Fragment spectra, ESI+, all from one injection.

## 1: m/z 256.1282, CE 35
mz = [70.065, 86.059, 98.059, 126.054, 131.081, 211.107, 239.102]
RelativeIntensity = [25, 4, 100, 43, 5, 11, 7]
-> Ion C11H18N3O4+, likely [M+H]+ of C11H17N3O4; structure open. It comes off at 6.2 min.
Possible structures for C11H17N3O4 [M+H]+ (probability): NC(=O)C1COCCN1C(=O)CN1CCCC1=O (in silico) 5% | NC(=O)C1CC(O)CN1C(=O)C1CCCN1C=O (in silico) 5% | other 90%
Fragment ions: 70.065 = C4H8N+ (loss of C7H10N2O4) | 98.059 = C5H8NO+ (loss of C6H10N2O3) | 126.054 = C6H8NO2+ (loss of C5H10N2O2) | 131.081 = C5H11N2O2+ (loss of C6H7NO2) | 211.107 = C10H15N2O3+ (loss of CH3NO) | 239.102 = C11H15N2O4+ (loss of NH3)

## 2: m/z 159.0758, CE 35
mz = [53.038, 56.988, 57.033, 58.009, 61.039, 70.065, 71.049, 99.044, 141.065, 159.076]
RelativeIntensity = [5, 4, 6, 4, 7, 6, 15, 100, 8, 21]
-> Ion C6H11N2O3+, likely [M+H]+ of C6H10N2O3; structure open. It comes off at 6.1 min.
Possible structures for C6H10N2O3 [M+H]+ (probability): N-carbamoyl-4-oxopentanamide, CC(=O)CCC(=O)NC(N)=O 13% | other 87%
Fragment ions: 53.038 = C4H5+ (loss of C2H6N2O3) | 57.033 = C3H5O+ (loss of C3H6N2O2) | 70.065 = C4H8N+ (loss of C2H3NO3) | 71.049 = C4H7O+ (loss of C2H4N2O2) | 99.044 = C5H7O2+ (loss of CH4N2O) | 141.065 = C6H9N2O2+ (loss of H2O) | 159.076 = C6H11N2O3+ precursor

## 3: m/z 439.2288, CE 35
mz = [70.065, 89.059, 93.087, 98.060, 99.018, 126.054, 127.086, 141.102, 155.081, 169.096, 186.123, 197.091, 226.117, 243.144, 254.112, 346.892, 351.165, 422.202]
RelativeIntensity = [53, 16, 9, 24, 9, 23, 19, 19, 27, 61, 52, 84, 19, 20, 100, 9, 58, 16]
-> Ion C19H31N6O6+, likely [M+H]+ of C19H30N6O6; structure open. It comes off at 6.0 min.
Possible structures for C19H30N6O6 [M+H]+ (probability): CC(NC(=O)C1CCCN1C(=O)CNC(=O)C(C)NC(=O)C1CCCN1C=O)C(N)=O (in silico) 22% | other 78%
Fragment ions: 70.065 = C4H8N+ | 89.059 = C4H9O2+ | 98.060 = C5H8NO+ | 99.018 = C3H3N2O2+ | 126.054 = C6H8NO2+ | 127.086 = C6H11N2O+ | 141.102 = C7H13N2O+ | 155.081 = C7H11N2O2+ | 169.096 = C8H13N2O2+ | 186.123 = C8H16N3O2+ | 197.091 = C9H13N2O3+ | 226.117 = C10H16N3O3+ | 243.144 = C10H19N4O3+ (loss of C9H12N2O3) | 254.112 = C11H16N3O4+ (loss of C8H15N3O2) | 422.202 = C19H28N5O6+ (loss of NH3)

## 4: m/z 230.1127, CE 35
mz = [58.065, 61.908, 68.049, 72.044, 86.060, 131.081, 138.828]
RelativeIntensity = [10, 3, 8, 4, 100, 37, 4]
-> Composition C9H16N3O4+; not identified further. It comes off at 6.2 min.
Fragment ions: 58.065 = C3H8N+ (loss of C6H8N2O4) | 68.049 = C4H6N+ (loss of C5H10N2O4) | 86.060 = C4H8NO+ (loss of C5H8N2O3) | 131.081 = C5H11N2O2+ (loss of C4H5NO2)

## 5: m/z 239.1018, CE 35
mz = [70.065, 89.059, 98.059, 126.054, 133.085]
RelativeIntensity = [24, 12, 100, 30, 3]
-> Composition C11H15N2O4+; not identified further. It comes off at 6.1 min.
Fragment ions: 70.065 = C4H8N+ (loss of C7H7NO4) | 89.059 = C4H9O2+ (loss of C7H6N2O2) | 98.059 = C5H8NO+ (loss of C6H7NO3) | 126.054 = C6H8NO2+ (loss of C5H7NO2)

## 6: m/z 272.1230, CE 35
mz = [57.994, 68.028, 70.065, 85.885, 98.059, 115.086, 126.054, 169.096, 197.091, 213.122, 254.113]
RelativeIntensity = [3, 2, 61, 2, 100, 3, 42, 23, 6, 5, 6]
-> Ion C11H18N3O5+, likely [M+H]+ of C11H17N3O5; structure open. It comes off at 6.1 min.
Possible structures for C11H17N3O5 [M+H]+ (probability): CC(NC(=O)C1CCCN1C=O)C(=O)NCC(=O)O (in silico) 21% | other 79%
Fragment ions: 70.065 = C4H8N+ | 98.059 = C5H8NO+ (loss of C6H10N2O4) | 126.054 = C6H8NO2+ (loss of C5H10N2O3) | 169.096 = C8H13N2O2+ (loss of C3H5NO3) | 197.091 = C9H13N2O3+ (loss of C2H5NO2) | 213.122 = C10H17N2O3+ (loss of CHNO2) | 254.113 = C11H16N3O4+ (loss of H2O)

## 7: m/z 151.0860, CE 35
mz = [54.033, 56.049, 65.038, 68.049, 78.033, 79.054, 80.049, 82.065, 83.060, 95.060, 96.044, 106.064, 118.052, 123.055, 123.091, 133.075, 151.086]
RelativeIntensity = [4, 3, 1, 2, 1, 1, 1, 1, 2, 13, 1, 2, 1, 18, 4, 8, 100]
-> Ion C8H11N2O+, likely [M+H]+ of C8H10N2O; structure open. It comes off at 6.1 min.
Possible structures for C8H10N2O [M+H]+ (probability): 7,8-Dihydro-3-methylpyrrolo[1,2-a]pyrimidin-2(6H)-one, Cc1cn2c(nc1=O)CCC2 13% | other 87%
Fragment ions: 54.033 = C3H4N+ (loss of C5H7NO) | 56.049 = C3H6N+ (loss of C5H5NO) | 65.038 = C5H5+ (loss of C3H6N2O) | 68.049 = C4H6N+ (loss of C4H5NO) | 80.049 = C5H6N+ (loss of C3H5NO) | 83.060 = C4H7N2+ (loss of C4H4O) | 95.060 = C5H7N2+ (loss of C3H4O) | 96.044 = C5H6NO+ (loss of C3H5N) | 106.064 = C7H8N+ (loss of CH3NO) | 123.055 = C6H7N2O+ (loss of C2H4) | 123.091 = C7H11N2+ (loss of CO) | 133.075 = C8H9N2+ (loss of H2O) | 151.086 = C8H11N2O+ precursor

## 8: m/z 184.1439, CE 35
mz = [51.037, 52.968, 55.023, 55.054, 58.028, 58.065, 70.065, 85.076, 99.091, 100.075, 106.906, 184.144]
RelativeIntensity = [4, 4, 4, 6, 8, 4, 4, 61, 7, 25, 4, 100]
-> Composition C9H18N3O+; not identified further. It comes off at 6.2 min.
Fragment ions: 55.054 = C4H7+ (loss of C5H11N3O) | 58.028 = C2H4NO+ (loss of C7H14N2) | 58.065 = C3H8N+ (loss of C6H10N2O) | 70.065 = C4H8N+ (loss of C5H10N2O) | 85.076 = C4H9N2+ (loss of C5H9NO) | 99.091 = C5H11N2+ (loss of C4H7NO) | 100.075 = C5H10NO+ (loss of C4H8N2) | 184.144 = C9H18N3O+ precursor

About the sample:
Organism: Homo sapiens
Mass spectrometer: Obitrap ID-X Tribrid
Method: HILIC, positive ESI, metabolomics
Material: tibial bone
Time: 2-10 days (fresh, pre-placement)
Decomposition stage: Fresh
Clinical group: deceased body donor
Data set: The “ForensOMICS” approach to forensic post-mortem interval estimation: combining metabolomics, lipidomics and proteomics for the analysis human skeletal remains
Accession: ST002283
